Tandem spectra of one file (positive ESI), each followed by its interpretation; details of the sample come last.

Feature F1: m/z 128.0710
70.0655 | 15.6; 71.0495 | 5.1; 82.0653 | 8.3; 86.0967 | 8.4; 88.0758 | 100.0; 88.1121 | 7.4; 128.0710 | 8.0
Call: Composition C6H10NO2+; not identified further. Elutes at 6.4 min.
Fragment ions: 70.0655: C4H8N+ (loss of C2H2O2) | 71.0495: C4H7O+ (loss of C2H3NO) | 82.0653: C5H8N+ (loss of CH2O2) | 128.0710: C6H10NO2+ (precursor)

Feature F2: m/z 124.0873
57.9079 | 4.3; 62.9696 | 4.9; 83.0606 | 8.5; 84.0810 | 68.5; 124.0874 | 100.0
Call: Composition C6H10N3+; not identified further. Elutes at 6.5 min.
Fragment ions: 83.0606: C4H7N2+ (loss of C2H3N) | 84.0810: C5H10N+ (loss of CN2) | 124.0874: C6H10N3+ (precursor)
Ranked candidates for C6H9N3 [M+H]+: 0.07 N-(2-ethenyliminoethylidene)ethanimidamide, C=CN=CC=NC(C)=N | 0.04 2,4,6-trimethyl-1,3,5-triazine, Cc1nc(C)nc(C)n1 | 0.89 other

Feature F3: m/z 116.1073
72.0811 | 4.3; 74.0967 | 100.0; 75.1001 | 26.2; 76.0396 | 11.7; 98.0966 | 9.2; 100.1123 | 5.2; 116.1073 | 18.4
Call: Composition C6H14NO+; not identified further. Elutes at 6.5 min.
Fragment ions: 72.0811: C4H10N+ (loss of C2H4O) | 74.0967: C4H12N+ (loss of C2H2O) | 98.0966: C6H12N+ (loss of H2O) | 116.1073: C6H14NO+ (precursor)

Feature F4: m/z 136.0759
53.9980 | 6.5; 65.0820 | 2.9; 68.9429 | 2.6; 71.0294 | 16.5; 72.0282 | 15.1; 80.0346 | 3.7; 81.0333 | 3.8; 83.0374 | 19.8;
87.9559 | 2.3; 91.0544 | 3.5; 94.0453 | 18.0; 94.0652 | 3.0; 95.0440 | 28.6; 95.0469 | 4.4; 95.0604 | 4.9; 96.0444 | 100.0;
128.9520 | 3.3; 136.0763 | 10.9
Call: Composition C8H10NO+; not identified further. Elutes at 7.5 min.
Fragment ions: 53.9980: C2NO+ (loss of C6H10) | 96.0444: C5H6NO+ (loss of C3H4) | 136.0763: C8H10NO+ (precursor)

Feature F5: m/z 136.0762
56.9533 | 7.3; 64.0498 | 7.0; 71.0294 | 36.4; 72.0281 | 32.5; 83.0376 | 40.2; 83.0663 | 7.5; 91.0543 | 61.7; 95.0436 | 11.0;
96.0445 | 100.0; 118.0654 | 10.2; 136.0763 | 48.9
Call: Composition C8H10NO+; not identified further. Elutes at 8.6 min.
Fragment ions: 91.0543: C7H7+ (loss of CH3NO) | 96.0445: C5H6NO+ (loss of C3H4) | 118.0654: C8H8N+ (loss of H2O) | 136.0763: C8H10NO+ (precursor)

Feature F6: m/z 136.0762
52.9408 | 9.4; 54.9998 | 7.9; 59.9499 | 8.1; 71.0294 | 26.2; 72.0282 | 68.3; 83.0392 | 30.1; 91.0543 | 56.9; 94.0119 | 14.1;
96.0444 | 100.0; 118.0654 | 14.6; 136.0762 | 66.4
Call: Composition C8H10NO+; not identified further. Elutes at 8.9 min.
Fragment ions: 91.0543: C7H7+ (loss of CH3NO) | 96.0444: C5H6NO+ (loss of C3H4) | 118.0654: C8H8N+ (loss of H2O) | 136.0762: C8H10NO+ (precursor)

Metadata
Organism: Staphylococcus aureus
Acquired on: Q Exactive
Preparation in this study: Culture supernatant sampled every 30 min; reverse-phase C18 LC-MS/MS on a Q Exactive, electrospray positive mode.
Medium: cation-adjusted Mueller-Hinton broth
Material: culture supernatant
Strain: USA300
Method: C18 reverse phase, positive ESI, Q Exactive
Time: 190 min
Dataset: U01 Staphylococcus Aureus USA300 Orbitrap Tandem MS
Keywords: RPMI, CA-MHB, Exometabolomics
MassIVE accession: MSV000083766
